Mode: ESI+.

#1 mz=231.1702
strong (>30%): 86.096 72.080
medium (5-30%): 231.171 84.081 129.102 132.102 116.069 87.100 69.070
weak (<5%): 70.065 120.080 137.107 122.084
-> Peaks explained: 86.096 C5H12N+, 72.080 C4H10N+. Ion C11H23N2O3+, likely [M+H]+ of C11H22N2O3; structure open. Likely class: Carboxylic acids and derivatives. Confidence 0.94. Retention time: 290 s.

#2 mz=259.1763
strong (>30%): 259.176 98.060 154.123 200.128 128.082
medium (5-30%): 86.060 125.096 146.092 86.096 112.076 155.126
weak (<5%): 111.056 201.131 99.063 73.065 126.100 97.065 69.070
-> Assigned ions: 200.128 C10H18NO3+, 154.123 C9H16NO+, 98.060 C5H8NO+. Ion C11H23N4O3+, likely [M+H]+ of C11H22N4O3; structure open. Likely class: Carboxylic acids and derivatives. Confidence 0.98. Retention time: 152 s.
Possible structures for C11H22N4O3 [M+H]+ (probability): CC(C)CC(NC(=O)CCCN=C(N)N)C(=O)O (in silico), p=20%; other, p=80%

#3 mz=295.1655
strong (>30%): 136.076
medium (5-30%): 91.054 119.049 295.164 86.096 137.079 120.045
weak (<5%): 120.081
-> Fragments: 136.076 C8H10NO+, 119.049 C8H7O+, 91.054 C7H7+, 86.096 C5H12N+. [M+H]+ of C15H22N2O4: H-Tyr-Leu-OH, CC(C)CC(NC(=O)C(N)Cc1ccc(O)cc1)C(=O)O, or an isomer much like it. Confidence 0.95. Retention time: 157 s.
Possible structures for C15H22N2O4 [M+H]+ (probability): H-Tyr-Leu-OH, CC(C)CC(NC(=O)C(N)Cc1ccc(O)cc1)C(=O)O, p=40%; H-Tyr-Ile-OH, CCC(C)C(NC(=O)C(N)Cc1ccc(O)cc1)C(=O)O, p=9%; other, p=51%

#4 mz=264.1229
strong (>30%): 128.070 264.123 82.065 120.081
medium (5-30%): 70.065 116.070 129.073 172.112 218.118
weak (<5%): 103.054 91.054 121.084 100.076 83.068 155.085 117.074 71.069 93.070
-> Assigned ions: 128.070 C6H10NO2+, 82.065 C5H8N+. Ion C14H18NO4+, likely [M+H]+ of C14H17NO4; structure open. Confidence 0.99. Retention time: 235 s.
Possible structures for C14H17NO4 [M+H]+ (probability): O=C(O)C(CN1CCCC1C(=O)O)c1ccccc1 (in silico), p=9%; O=C(O)C1CCCN1C(Cc1ccccc1)C(=O)O, p=4%; other, p=87%

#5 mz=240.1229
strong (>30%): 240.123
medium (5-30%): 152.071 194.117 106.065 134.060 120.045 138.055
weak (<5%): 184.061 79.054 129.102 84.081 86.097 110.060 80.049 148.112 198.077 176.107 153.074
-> Main product ions: 194.117 C11H16NO2+, 152.071 C8H10NO2+, 134.060 C8H8NO+, 106.065 C7H8N+. Ion C12H18NO4+, likely [M+H]+ of C12H17NO4; structure open. Confidence 0.92. Retention time: 153 s.
Possible structures for C12H17NO4 [M+H]+ (probability): CC1=C(C(=O)O)C(C(C)C)C(C(=O)O)=C(C)N1, p=15%; CCCC1C(C(=O)O)=C(C)NC(C)=C1C(=O)O, p=10%; other, p=75%

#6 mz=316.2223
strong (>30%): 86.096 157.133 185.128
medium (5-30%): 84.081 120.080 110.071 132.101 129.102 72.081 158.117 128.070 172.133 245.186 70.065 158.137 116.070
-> Peaks explained: 157.133 C8H17N2O+, 86.096 C5H12N+. Ion C15H30N3O4+, likely [M+H]+ of C15H29N3O4; structure open. Confidence 0.97. Retention time: 295 s.
Possible structures for C15H29N3O4 [M+H]+ (probability): Ala-Ile-Ile, CCC(C)C(NC(=O)C(NC(=O)C(C)N)C(C)CC)C(=O)O, p=8%; Ala-Ile-Leu, CCC(C)C(NC(=O)C(C)N)C(=O)NC(CC(C)C)C(=O)O, p=6%; Ala-Leu-Ile, CCC(C)C(NC(=O)C(CC(C)C)NC(=O)C(C)N)C(=O)O, p=5%; Ala-Leu-Leu, CC(C)CC(NC(=O)C(CC(C)C)NC(=O)C(C)N)C(=O)O, p=3%; other, p=78%

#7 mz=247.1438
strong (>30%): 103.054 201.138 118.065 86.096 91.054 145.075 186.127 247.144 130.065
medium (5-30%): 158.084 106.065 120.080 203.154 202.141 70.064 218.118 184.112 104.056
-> Fragment formulas: 201.138 C13H17N2+, 103.054 C8H7+. The ion is C14H19N2O2+. Confidence 0.93. Retention time: 275 s.

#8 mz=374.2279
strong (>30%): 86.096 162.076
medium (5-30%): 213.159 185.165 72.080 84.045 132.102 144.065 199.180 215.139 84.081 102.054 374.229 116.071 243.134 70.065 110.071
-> Main product ions: 213.159 C11H21N2O2+, 162.076 C6H12NO4+, 86.096 C5H12N+. Ion C17H32N3O6+, likely [M+H]+ of C17H31N3O6; structure open. Confidence 0.96. Retention time: 253 s.

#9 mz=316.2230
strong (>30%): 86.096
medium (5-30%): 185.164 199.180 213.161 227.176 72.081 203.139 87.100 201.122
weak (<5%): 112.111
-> Fragments: 199.180 C11H23N2O+, 185.164 C10H21N2O+, 86.096 C5H12N+. Ion C15H30N3O4+, likely [M+H]+ of C15H29N3O4; structure open. Confidence 0.97. Retention time: 222 s.

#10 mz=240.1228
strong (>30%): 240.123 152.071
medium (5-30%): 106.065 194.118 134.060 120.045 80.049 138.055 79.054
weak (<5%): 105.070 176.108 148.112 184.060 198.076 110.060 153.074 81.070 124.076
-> Main product ions: 152.071 C8H10NO2+, 106.065 C7H8N+. Ion C12H18NO4+, likely [M+H]+ of C12H17NO4; structure open. Confidence 0.92. Retention time: 215 s.
Possible structures for C12H17NO4 [M+H]+ (probability): CC1=C(C(=O)O)C(C(C)C)C(C(=O)O)=C(C)N1, p=15%; CCCC1C(C(=O)O)=C(C)NC(C)=C1C(=O)O, p=10%; other, p=75%

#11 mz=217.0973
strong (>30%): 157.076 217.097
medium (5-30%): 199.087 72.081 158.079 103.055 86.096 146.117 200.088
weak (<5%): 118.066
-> Assigned ions: 199.087 C12H11N2O+, 157.076 C10H9N2+, 118.066 C8H8N+, 103.055 C8H7+. Ion C12H13N2O2+, likely [M+H]+ of C12H12N2O2; structure open. Confidence 0.97. Retention time: 156 s.
Possible structures for C12H12N2O2 [M+H]+ (probability): 3-(5-phenyl-1H-imidazol-2-yl)propanoic acid, O=C(O)CCc1ncc(-c2ccccc2)[nH]1, p=44%; other, p=56%

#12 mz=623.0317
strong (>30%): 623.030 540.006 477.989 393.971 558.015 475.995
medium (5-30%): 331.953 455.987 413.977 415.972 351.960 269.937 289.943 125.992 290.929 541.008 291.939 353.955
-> No annotation. Retention time: 164 s.

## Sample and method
Sample origin: Pseudoalteromonas
MS platform: impact II
Study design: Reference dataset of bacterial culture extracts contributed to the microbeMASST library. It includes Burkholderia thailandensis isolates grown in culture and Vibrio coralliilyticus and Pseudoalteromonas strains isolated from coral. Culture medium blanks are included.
Material: bacterial culture from coral isolate
Extract: fresh (wet) material
